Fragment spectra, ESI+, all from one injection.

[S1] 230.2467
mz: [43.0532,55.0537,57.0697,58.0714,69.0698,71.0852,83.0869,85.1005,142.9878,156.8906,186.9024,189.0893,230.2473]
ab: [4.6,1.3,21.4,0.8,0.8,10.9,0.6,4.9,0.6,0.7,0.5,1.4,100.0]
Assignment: Assigned ions: 85.1005 C6H13+, 71.0852 C5H11+, 57.0697 C4H9+. The ion is C14H32NO+. Retention time: 305 s.

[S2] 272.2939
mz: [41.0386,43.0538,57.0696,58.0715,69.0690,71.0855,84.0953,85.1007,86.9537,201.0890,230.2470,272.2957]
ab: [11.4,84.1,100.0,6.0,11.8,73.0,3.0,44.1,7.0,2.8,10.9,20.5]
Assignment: Ion C17H38NO+, likely [M+H]+ of C17H37NO; structure open. Retention time: 295 s.
Candidates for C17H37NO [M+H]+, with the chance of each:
CCCCCCCCCCCCCCCCCON (in silico) (12%)
N-heptadecylhydroxylamine, CCCCCCCCCCCCCCCCCNO (11%)
N-heptadecan-2-ylhydroxylamine, CCCCCCCCCCCCCCCC(C)NO (4%)
not listed (73%)

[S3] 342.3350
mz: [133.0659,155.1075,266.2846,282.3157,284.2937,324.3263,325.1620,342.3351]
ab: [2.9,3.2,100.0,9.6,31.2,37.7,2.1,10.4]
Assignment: Ion C21H44NO2+, likely [M+H]+ of C21H43NO2; structure open. Retention time: 318 s.

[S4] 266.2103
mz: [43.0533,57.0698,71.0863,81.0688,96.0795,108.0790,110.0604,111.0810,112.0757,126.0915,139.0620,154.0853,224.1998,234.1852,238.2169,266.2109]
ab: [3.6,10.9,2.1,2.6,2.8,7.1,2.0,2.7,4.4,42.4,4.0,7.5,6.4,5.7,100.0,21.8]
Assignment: The ion is C16H28NO2+. Retention time: 311 s.

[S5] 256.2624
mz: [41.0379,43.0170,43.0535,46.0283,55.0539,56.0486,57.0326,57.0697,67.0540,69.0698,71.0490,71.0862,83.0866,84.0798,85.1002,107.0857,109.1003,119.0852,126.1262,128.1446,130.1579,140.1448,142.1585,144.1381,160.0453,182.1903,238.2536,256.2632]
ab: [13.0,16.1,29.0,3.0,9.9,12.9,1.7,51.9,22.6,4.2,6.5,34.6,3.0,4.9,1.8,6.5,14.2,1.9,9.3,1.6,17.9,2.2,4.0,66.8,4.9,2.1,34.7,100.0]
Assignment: Ion C16H34NO+, likely [M+H]+ of C16H33NO; structure open. Retention time: 287 s.

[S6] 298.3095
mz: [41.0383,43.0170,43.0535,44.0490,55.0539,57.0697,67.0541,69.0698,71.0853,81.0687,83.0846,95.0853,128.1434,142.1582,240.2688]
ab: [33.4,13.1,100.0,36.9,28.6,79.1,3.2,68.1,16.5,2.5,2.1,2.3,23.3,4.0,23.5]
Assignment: Peaks explained: 69.0698 C5H9+, 57.0697 C4H9+, 44.0490 C2H6N+, 43.0535 C3H7+. Ion C19H40NO+, likely [M+H]+ of C19H39NO; structure open. Retention time: 316 s.

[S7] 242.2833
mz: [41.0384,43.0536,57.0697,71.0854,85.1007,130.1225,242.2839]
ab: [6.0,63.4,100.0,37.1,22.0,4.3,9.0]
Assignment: The ion is C16H36N+. Class: Organonitrogen compounds. Retention time: 334 s.

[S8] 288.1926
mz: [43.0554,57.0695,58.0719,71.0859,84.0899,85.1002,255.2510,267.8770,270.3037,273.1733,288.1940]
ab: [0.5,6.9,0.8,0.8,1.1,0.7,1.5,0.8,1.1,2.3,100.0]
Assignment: The ion is C16H27NNaO2+. This ion alone may not settle the call. Retention time: 315 s.

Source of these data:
Organism or sample type: Phaeobacter piscinae
Mass spectrometer: 6540 Q-TOF LC/MS
Run details: time: 72 h; strain: S26; genome: PRJNA266107; genotype: wild type
Dataset: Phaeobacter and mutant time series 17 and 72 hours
